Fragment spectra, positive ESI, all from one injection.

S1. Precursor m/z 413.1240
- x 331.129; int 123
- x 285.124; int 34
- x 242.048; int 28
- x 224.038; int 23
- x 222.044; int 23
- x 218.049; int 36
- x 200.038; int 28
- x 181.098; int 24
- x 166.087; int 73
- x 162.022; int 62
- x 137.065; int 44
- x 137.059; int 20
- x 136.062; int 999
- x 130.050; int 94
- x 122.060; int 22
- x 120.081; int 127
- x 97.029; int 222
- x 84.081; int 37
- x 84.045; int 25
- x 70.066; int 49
C15H21N6O6S+; most likely C15H20N6O6S as [M+H]+. No structure assigned. Likely class: 5'-deoxyribonucleosides. Eluted at 0.5 min.
Annotated peaks: m/z 166.087 C9H12NO2+; m/z 162.022 C5H8NO3S+; m/z 136.062 C5H6N5+; m/z 130.050 C5H8NO3+; m/z 120.081 C8H10N+; m/z 97.029 C5H5O2+; m/z 70.066 C4H8N+
Candidates for C15H20N6O6S [M+H]+, with the chance of each: CC(=O)NC(CSCC1OC(n2cnc3c(N)ncnc32)C(O)C1O)C(=O)O (in silico) 0.22; something else 0.78

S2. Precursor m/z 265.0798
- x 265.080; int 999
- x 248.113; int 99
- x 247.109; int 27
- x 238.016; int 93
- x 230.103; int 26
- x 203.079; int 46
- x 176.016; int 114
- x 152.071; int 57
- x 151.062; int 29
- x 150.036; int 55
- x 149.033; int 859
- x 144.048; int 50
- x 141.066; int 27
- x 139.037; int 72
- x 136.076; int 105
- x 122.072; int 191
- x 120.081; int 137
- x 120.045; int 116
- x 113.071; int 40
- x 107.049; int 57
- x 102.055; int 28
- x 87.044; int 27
C10H14N2NaO5+; most likely C10H14N2O5 as [M+Na]+. No structure assigned. Likely class: Pyrimidine nucleosides. Eluted at 0.6 min.
Annotated peaks: m/z 265.080 C10H14N2NaO5+ precursor; m/z 203.079 C9H12N2NaO2+ (CH2O3 lost); m/z 152.071 C8H10NO2+ (C2H4NNaO3 lost); m/z 149.033 C5H6N2NaO2+ (C5H8O3 lost); m/z 139.037 C5H8NaO3+ (C5H6N2O2 lost); m/z 136.076 C8H10NO+ (C2H4NNaO4 lost); m/z 120.081 C8H10N+ (C2H4NNaO5 lost); m/z 120.045 C7H6NO+ (C3H8NNaO4 lost); m/z 113.071 C5H9N2O+ (C5H5NaO4 lost); m/z 107.049 C7H7O+ (C3H7N2NaO4 lost)
Candidates for C10H14N2O5 [M+Na]+, with the chance of each: Thymidine, Cc1cn(C2CC(O)C(CO)O2)c(=O)[nH]c1=O 0.48; Cc1cn(C2OCC(O)C2CO)c(=O)nc1O 0.04; something else 0.48

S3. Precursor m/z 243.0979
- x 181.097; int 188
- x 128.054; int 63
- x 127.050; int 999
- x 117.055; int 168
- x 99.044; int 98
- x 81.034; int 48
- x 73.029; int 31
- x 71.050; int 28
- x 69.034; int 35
[M+H]+, C10H14N2O5, C1(O)CC(n2cc(C)c(=O)[nH]c2=O)OC1CO, Thymidine [level 2]. Class: Nucleosides, nucleotides, and analogues / Pyrimidine nucleosides. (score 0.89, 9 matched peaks). Eluted at 0.6 min.
Annotated peaks: m/z 127.050 C5H7N2O2+ (C5H8O3 lost); m/z 117.055 C5H9O3+ (C5H6N2O2 lost); m/z 99.044 C5H7O2+ (C5H8N2O3 lost); m/z 81.034 C5H5O+ (C5H10N2O4 lost); m/z 73.029 C3H5O2+ (C7H10N2O3 lost); m/z 71.050 C4H7O+ (C6H8N2O4 lost); m/z 69.034 C4H5O+ (C6H10N2O4 lost)

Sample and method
Sample origin: Mus musculus
MS platform: Q Exactive
Method: C18 positive mode DDA Q Exactive
Material: feces
Dataset: Maternal Infant Mouse Antibiotics
